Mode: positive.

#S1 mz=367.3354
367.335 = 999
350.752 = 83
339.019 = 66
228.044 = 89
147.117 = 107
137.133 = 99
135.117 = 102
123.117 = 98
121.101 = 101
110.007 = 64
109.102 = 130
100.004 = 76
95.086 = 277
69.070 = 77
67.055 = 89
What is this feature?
Ion formula probably C27H43+. RT = 391 s.
Fragment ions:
367.335 = C27H43+ precursor
147.117 = C11H15+
137.133 = C10H17+
135.117 = C10H15+
123.117 = C9H15+
121.101 = C9H13+
109.102 = C8H13+
95.086 = C7H11+
69.070 = C5H9+
67.055 = C5H7+

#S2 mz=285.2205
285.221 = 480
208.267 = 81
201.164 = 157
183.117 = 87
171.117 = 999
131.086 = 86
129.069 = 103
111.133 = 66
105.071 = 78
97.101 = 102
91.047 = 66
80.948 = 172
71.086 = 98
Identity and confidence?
The ion is C20H29O+. RT = 409 s.
Fragment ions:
285.221 = C20H29O+ precursor
201.164 = C15H21+ loss of C5H8O
183.117 = C14H15+
171.117 = C13H15+
131.086 = C10H11+
129.069 = C10H9+
105.071 = C8H9+
97.101 = C7H13+
71.086 = C5H11+
Structure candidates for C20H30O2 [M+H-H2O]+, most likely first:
Daturabietatriene, CC(C)(O)c1ccc2c(c1)CCC1C(C)(CO)CCCC21C: 15%
7alpha-hydroxydehydroabietinol, CC(C)c1ccc2c(c1)C(O)CC1C(C)(CO)CCCC21C: 4%
CC(C)(C)c1ccc2c(c1)C(O)CC1C(C)(O)CCCC21C: 3%
other: 78%

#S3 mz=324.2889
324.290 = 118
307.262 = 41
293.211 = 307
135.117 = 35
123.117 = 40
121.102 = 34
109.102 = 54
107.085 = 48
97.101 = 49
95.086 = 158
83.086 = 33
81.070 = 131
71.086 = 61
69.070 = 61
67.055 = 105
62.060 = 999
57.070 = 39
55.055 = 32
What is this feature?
NAE 18:2, C20H37NO2, [M+H]+; N-acylethanolamine by its class-specific fragments. RT = 417 s.
Fragment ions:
324.290 = C20H38NO2+ precursor
307.262 = C20H35O2+ loss of NH3
109.102 = C8H13+
107.085 = C8H11+
97.101 = C7H13+
95.086 = C7H11+
81.070 = C6H9+
71.086 = C5H11+
69.070 = C5H9+
67.055 = C5H7+
62.060 = C2H8NO+

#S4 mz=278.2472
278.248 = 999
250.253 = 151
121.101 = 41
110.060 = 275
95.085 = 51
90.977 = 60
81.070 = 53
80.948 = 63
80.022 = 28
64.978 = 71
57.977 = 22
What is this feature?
The ion is C18H32NO+. RT = 442 s.
Fragment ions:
278.248 = C18H32NO+ precursor
250.253 = C17H32N+ loss of CO
121.101 = C9H13+
110.060 = C6H8NO+
95.085 = C7H11+
81.070 = C6H9+
Structure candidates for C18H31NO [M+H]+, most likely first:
5-tridecyl-1H-pyrrole-2-carbaldehyde, CCCCCCCCCCCCCc1ccc(C=O)[nH]1: 22%
other: 78%

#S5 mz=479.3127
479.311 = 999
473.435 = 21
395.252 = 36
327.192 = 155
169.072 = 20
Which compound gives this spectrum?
The ion is C29H44NaO4+. RT = 442 s.
Fragment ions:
479.311 = C29H44NaO4+ precursor
327.192 = C19H28NaO3+
Structure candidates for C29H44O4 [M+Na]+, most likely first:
Callystatin A, CCC(C=CC1CC=CC(=O)O1)=CC(C)CC=CC(C)=CC(C)C(=O)C(C)C(O)C(C)CC: 11%
other: 89%

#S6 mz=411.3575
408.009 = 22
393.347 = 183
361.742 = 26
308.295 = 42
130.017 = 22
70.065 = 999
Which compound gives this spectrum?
The ion is C24H47N2O3+. RT = 445 s.
Fragment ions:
393.347 = C24H45N2O2+ loss of H2O
308.295 = C20H38NO+
70.065 = C4H8N+

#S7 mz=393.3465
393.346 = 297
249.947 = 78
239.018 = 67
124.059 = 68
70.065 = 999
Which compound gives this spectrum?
The ion is C24H45N2O2+. RT = 445 s.
Fragment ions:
393.346 = C24H45N2O2+ precursor
70.065 = C4H8N+

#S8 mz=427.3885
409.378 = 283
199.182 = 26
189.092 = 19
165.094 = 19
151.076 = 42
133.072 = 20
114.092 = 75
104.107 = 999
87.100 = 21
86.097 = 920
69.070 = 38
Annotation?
C25H51N2O3+; most likely C25H50N2O3 as [M+H]+. No structure assigned. Likely class: Carboxylic acids and derivatives. RT = 454 s.
Fragment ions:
409.378 = C25H49N2O2+ loss of H2O
151.076 = C9H11O2+
114.092 = C6H12NO+
104.107 = C5H14NO+
86.097 = C5H12N+

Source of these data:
Source: Rattus norvegicus
MS platform: Q Exactive
Preparation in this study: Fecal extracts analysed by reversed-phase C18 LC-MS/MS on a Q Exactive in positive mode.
Sample: material: feces; treatment: prebiotic diet
Study: ONR Primary - Rat - fecal
Accession: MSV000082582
